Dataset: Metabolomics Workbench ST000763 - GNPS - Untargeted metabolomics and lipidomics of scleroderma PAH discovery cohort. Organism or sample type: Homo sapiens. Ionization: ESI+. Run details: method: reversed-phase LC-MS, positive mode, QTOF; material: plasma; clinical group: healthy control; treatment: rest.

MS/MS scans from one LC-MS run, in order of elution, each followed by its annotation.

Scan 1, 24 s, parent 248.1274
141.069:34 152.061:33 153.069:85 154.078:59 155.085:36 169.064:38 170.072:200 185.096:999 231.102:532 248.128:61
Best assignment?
Ion formula C14H18NO3+; adduct and structure open. Class: Naphthalenes. (p = 1.00).
Peak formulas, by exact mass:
248.128 C14H18NO3+ precursor
231.102 C14H15O3+ (loss of NH3)
185.096 C13H13O+ (loss of CH5NO2)
170.072 C12H10O+•
153.069 C12H9+ (loss of C2H9NO3)

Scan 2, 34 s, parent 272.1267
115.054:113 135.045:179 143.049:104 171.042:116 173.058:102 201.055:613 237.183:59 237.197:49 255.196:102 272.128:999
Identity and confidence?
Ion formula C16H18NO3+; adduct and structure open. Class: Benzodioxoles. (p = 0.92).
Peak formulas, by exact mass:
272.128 C16H18NO3+ precursor
201.055 C12H9O3+ (loss of C4H9N)
143.049 C10H7O+
135.045 C8H7O2+
115.054 C9H7+

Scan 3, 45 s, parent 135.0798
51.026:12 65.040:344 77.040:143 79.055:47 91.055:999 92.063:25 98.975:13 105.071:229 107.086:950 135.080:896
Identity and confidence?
Ion C9H11O+, likely [M+H]+ of C9H10O; structure open. Class: Benzene and substituted derivatives. (p = 0.97).
Structure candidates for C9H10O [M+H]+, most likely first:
3,4-Dimethylbenzaldehyde, Cc1ccc(C=O)cc1C 10%
2,4-Dimethylbenzaldehyde, Cc1ccc(C=O)c(C)c1 10%
something else 80%
Peak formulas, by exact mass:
135.080 C9H11O+ precursor
107.086 C8H11+ (loss of CO)
105.071 C8H9+ (loss of CH2O)
91.055 C7H7+ (loss of C2H4O)
79.055 C6H7+ (loss of C3H4O)

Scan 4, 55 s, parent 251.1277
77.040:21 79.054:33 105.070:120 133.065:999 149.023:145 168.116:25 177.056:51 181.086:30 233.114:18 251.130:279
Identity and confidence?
Best ion formula, uncertain: C14H19O4+. (p = 0.81).
Peak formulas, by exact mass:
251.130 C14H19O4+ precursor
177.056 C10H9O3+ (loss of C4H10O)
133.065 C9H9O+
105.070 C8H9+

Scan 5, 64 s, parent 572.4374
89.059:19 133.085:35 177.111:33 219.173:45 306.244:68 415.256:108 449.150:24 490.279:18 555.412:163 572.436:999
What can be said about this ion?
Ion formula C28H62NO10+; adduct and structure open. (p = 0.98).
Peak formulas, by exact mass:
572.436 C28H62NO10+ precursor
555.412 C28H59O10+ (loss of NH3)
415.256 C18H39O10+
306.244 C19H32NO2+
89.059 C4H9O2+

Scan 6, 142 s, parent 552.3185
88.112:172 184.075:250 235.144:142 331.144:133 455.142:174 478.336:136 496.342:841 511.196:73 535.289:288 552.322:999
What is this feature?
Best formula C26H48N3O6P as [M+Na]+; not identified further.
Peak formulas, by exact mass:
552.322 C26H48N3NaO6P+ precursor
535.289 C26H45N2NaO6P+ (loss of NH3)
184.075 C12H10NO+
88.112 C5H14N+

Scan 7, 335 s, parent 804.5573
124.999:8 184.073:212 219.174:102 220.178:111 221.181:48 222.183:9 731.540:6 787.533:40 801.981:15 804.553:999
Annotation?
phosphatidylcholine; PC 38:7; C46H78NO8P; [M+H]+. Sum composition; the individual chains are not resolved.
Peak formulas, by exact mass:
804.553 C46H79NO8P+ precursor
787.533 C46H76O8P+ (loss of NH3)
219.174 C15H23O+
184.073 C5H15NO4P+

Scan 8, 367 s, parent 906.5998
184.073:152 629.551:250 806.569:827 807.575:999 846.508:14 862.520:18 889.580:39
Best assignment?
Ion formula C47H89NO13P+; adduct and structure open. Class: Glycerophospholipids. (p = 0.96).
Peak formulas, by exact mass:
807.575 C43H84O11P+ (loss of C4H5NO2)
629.551 C41H73O4+
184.073 C5H15NO4P+

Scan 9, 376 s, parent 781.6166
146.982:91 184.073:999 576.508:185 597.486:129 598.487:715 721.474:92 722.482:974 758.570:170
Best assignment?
[M+H]+ of SM 40:4;O2, C45H85N2O6P. (p = 0.97).
Peak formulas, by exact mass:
184.073 C5H15NO4P+

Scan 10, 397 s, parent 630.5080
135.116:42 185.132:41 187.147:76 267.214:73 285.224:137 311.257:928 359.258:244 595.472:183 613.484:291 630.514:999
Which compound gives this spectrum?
Head-group and chain ions give diacylglycerol: DG 16:1_20:5, C39H64O5, [M+NH4]+.
Peak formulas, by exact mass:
630.514 C39H68NO5+ precursor
613.484 C39H65O5+ (loss of NH3)
595.472 C39H63O4+ (loss of H2O + NH3)
359.258 C23H35O3+
311.257 C19H35O3+
285.224 C20H29O+
135.116 C10H15+

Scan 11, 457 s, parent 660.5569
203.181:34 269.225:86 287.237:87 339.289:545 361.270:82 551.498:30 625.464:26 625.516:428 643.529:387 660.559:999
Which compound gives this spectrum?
Ion formula C39H75NNaO5+; adduct and structure open. This ion alone may not settle the call. (p = 0.94).
Peak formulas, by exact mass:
660.559 C39H75NNaO5+ precursor
643.529 C39H72NaO5+ (loss of NH3)
361.270 C21H38NaO3+
287.237 C20H31O+
203.181 C15H23+

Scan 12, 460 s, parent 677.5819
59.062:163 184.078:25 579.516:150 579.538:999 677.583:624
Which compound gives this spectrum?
Ion formula C41H77N2O5+; adduct and structure open. This ion alone may not settle the call. (p = 0.93).
Peak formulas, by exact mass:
677.583 C41H77N2O5+ precursor
579.538 C37H71O4+ (loss of C4H6N2O)
579.516 C40H67O2+ (loss of CH10N2O3)

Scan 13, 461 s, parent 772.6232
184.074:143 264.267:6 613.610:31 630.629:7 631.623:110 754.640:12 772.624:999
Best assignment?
[M+H]+ of PC O-36:2, C44H86NO7P (rule-based lipid annotation).
Peak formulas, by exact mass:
772.624 C44H87NO7P+ precursor
184.074 C5H15NO4P+

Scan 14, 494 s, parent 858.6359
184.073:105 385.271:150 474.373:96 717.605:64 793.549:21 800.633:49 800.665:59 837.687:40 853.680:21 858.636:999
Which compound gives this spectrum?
Best ion formula, uncertain: C51H89NO7P+. Class: Glycerophospholipids. (p = 0.59).
Peak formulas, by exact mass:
858.636 C51H89NO7P+ precursor
800.633 C49H87NO5P+ (loss of C2H2O2)
385.271 C18H42O6P+
184.073 C5H15NO4P+

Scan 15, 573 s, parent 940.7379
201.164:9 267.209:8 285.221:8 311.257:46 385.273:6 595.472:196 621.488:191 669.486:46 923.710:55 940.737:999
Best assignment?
[M+NH4]+ of TG 58:12, C61H94O6 (rule-based lipid annotation).
Peak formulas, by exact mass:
940.737 C61H98NO6+ precursor
923.710 C61H95O6+ (loss of NH3)
669.486 C45H65O4+
621.488 C41H65O4+
595.472 C39H63O4+
311.257 C19H35O3+
285.221 C20H29O+
201.164 C15H21+

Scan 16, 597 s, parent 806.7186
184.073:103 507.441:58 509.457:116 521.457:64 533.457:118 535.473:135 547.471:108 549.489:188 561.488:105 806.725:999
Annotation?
Level 3: C50H92O6 | [M+NH4]+ | TG 47:2 or isomer. Class: triacylglycerol.
Peak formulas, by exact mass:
806.725 C50H96NO6+ precursor
561.488 C36H65O4+
549.489 C35H65O4+
547.471 C35H63O4+
535.473 C34H63O4+
533.457 C34H61O4+
521.457 C33H61O4+
507.441 C32H59O4+

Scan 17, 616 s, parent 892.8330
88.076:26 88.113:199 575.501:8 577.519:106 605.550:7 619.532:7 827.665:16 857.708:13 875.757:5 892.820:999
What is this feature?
Ion formula C56H110NO6+; adduct and structure open. Class: Glycerolipids. (p = 0.95).
Peak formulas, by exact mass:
577.519 C37H69O4+

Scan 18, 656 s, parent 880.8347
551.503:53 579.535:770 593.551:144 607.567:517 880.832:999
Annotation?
Ion C55H110NO6+, likely [M+NH4]+ of C55H106O6; structure open. Class: Glycerolipids. (p = 1.00).
Peak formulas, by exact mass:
880.832 C55H110NO6+ precursor
607.567 C39H75O4+
593.551 C38H73O4+
579.535 C37H71O4+
551.503 C35H67O4+

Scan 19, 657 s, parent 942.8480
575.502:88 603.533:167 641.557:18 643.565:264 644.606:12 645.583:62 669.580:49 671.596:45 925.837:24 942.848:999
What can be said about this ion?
Lipid: TG 57:4 (C60H108O6, [M+NH4]+).
Peak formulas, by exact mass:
942.848 C60H112NO6+ precursor
671.596 C44H79O4+
669.580 C44H77O4+
645.583 C42H77O4+
643.565 C42H75O4+
603.533 C39H71O4+
575.502 C37H67O4+
